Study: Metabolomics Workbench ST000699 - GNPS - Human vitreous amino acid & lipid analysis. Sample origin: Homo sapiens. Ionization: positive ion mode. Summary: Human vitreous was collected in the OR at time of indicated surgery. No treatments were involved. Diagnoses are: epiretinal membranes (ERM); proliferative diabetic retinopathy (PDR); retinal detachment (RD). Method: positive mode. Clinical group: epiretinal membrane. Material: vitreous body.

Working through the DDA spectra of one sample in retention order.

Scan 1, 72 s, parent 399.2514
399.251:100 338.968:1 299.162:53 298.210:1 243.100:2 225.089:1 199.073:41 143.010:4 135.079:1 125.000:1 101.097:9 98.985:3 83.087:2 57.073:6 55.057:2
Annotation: Level 2: Tri(butoxyethyl)phosphate | C18H39O7P | [M+H]+ | CCCCOCCOP(=O)(OCCOCCCC)OCCOCCCC. (Organic phosphoric acids and derivatives).
Peak formulas, by exact mass: 399.251 = precursor; 299.162 = C12H28O6P+; 243.100 = C8H20O6P+; 225.089 = C8H18O5P+; 199.073 = C6H16O5P+; 143.010 = C2H8O5P+; 125.000 = C2H6O4P+; 101.097 = C6H13O+; 98.985 = H4O4P+; 83.087 = C6H11+

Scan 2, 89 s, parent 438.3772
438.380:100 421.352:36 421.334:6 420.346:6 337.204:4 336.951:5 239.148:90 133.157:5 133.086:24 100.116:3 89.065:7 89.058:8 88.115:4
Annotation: Likely formula C23H48O6 ([M+NH4]+, ion C23H52NO6+). Likely class: Organooxygen compounds. Confidence 0.95.
Peak formulas, by exact mass: 438.380 = precursor; 421.352 = C23H49O6+ (loss of NH3); 239.148 = C10H23O6+
Structure candidates for C23H48O6 [M+NH4]+, most likely first: 2-[2-[2-[2-(2-tridecoxyethoxy)ethoxy]ethoxy]ethoxy]ethanol, CCCCCCCCCCCCCOCCOCCOCCOCCOCCO, p=0.20; CCCCCCCCCCCC(C)OCCOCCOCCOCCOCCO (in silico), p=0.08; CC(C)CC(C)CCCC(C)CCOCCOCCOCCOCCOCCO, p=0.03; none of these, p=0.69

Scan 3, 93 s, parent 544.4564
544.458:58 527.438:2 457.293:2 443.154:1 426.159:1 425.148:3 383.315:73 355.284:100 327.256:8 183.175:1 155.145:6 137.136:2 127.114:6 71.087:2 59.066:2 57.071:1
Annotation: Likely formula C31H58O6 ([M+NH4]+, ion C31H62NO6+). Likely class: Glycerolipids. Confidence 0.99.
Peak formulas, by exact mass: 544.458 = precursor; 383.315 = C23H43O4+; 355.284 = C21H39O4+; 327.256 = C19H35O4+

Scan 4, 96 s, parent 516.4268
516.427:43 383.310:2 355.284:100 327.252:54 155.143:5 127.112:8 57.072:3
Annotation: Likely formula C29H54O6 ([M+NH4]+, ion C29H58NO6+). Likely class: Glycerolipids. Confidence 0.99.
Peak formulas, by exact mass: 516.427 = precursor; 355.284 = C21H39O4+; 327.252 = C19H35O4+; 155.143 = C10H19O+; 127.112 = C8H15O+

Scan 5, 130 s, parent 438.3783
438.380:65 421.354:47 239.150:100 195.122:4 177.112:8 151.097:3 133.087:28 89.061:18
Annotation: Likely formula C23H48O6 ([M+NH4]+, ion C23H52NO6+). Likely class: Organooxygen compounds. Confidence 0.98.
Peak formulas, by exact mass: 438.380 = precursor; 421.354 = C23H49O6+ (loss of NH3); 239.150 = C10H23O6+; 195.122 = C8H19O5+
Structure candidates for C23H48O6 [M+NH4]+, most likely first: 2-[2-[2-[2-(2-tridecoxyethoxy)ethoxy]ethoxy]ethoxy]ethanol, CCCCCCCCCCCCCOCCOCCOCCOCCOCCO, p=0.20; CCCCCCCCCCCC(C)OCCOCCOCCOCCOCCO (in silico), p=0.08; CC(C)CC(C)CCCC(C)CCOCCOCCOCCOCCOCCO, p=0.03; none of these, p=0.69

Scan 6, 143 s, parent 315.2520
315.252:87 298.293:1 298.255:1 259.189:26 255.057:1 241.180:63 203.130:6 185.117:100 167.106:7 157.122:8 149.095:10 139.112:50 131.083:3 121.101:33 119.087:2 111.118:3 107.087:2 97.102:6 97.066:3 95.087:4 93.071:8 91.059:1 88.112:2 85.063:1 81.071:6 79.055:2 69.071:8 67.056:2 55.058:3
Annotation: Dibutyl sebacate, C18H34O4, [M+H]+, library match (level 2). SMILES CCCCOC(=O)CCCCCCCCC(=O)OCCCC. Compound class: Fatty Acyls.
Peak formulas, by exact mass: 315.252 = precursor; 241.180 = C14H25O3+ (loss of C4H10O); 185.117 = C10H17O3+; 167.106 = C10H15O2+; 157.122 = C9H17O2+; 149.095 = C10H13O+; 139.112 = C9H15O+; 121.101 = C9H13+; 111.118 = C8H15+; 107.087 = C8H11+; 97.102 = C7H13+; 97.066 = C6H9O+; 93.071 = C7H9+; 79.055 = C6H7+; 67.056 = C5H7+

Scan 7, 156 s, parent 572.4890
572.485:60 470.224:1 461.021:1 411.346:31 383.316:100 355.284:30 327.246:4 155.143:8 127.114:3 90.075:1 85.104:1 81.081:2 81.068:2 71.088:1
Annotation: [M+NH4]+ of TG 30:0, C33H62O6 (rule-based lipid annotation).
Peak formulas, by exact mass: 572.485 = precursor; 411.346 = C25H47O4+; 383.316 = C23H43O4+; 355.284 = C21H39O4+; 155.143 = C10H19O+

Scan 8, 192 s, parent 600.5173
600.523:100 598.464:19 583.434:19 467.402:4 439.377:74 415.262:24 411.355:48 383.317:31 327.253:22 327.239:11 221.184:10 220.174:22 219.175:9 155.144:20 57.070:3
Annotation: Lipid: TG 32:0 (C35H66O6, [M+NH4]+).
Peak formulas, by exact mass: 600.523 = precursor; 439.377 = C27H51O4+; 383.317 = C23H43O4+; 327.253 = C19H35O4+; 219.175 = C15H23O+; 155.144 = C10H19O+; 57.070 = C4H9+

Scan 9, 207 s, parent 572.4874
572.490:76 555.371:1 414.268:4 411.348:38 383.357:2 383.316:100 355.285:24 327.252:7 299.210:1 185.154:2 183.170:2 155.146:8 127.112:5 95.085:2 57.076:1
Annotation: Lipid: TG 30:0 (C33H62O6, [M+NH4]+).
Peak formulas, by exact mass: 572.490 = precursor; 411.348 = C25H47O4+; 383.316 = C23H43O4+; 355.285 = C21H39O4+; 327.252 = C19H35O4+; 127.112 = C8H15O+

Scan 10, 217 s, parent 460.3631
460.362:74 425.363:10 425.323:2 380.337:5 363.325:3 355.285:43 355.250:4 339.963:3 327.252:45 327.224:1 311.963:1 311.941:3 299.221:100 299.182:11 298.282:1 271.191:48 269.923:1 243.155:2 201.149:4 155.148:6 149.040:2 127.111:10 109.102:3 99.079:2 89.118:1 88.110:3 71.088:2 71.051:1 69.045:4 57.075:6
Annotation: Likely formula C25H46O6 ([M+NH4]+, ion C25H50NO6+). Likely class: Glycerolipids. Confidence 0.98.
Peak formulas, by exact mass: 460.362 = precursor; 355.285 = C21H39O4+; 327.252 = C19H35O4+; 299.221 = C17H31O4+; 271.191 = C15H27O4+; 127.111 = C8H15O+

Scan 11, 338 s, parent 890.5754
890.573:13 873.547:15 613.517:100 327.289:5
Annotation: Likely formula C46H81O13P ([M+NH4]+, ion C46H85NO13P+). Likely class: Glycerophospholipids. Confidence 0.99.
Peak formulas, by exact mass: 890.573 = precursor; 873.547 = C46H82O13P+ (loss of NH3); 613.517 = C40H69O4+; 327.289 = C20H39O3+

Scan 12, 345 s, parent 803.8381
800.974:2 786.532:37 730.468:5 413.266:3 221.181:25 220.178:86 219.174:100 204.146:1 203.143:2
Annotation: Unassigned.
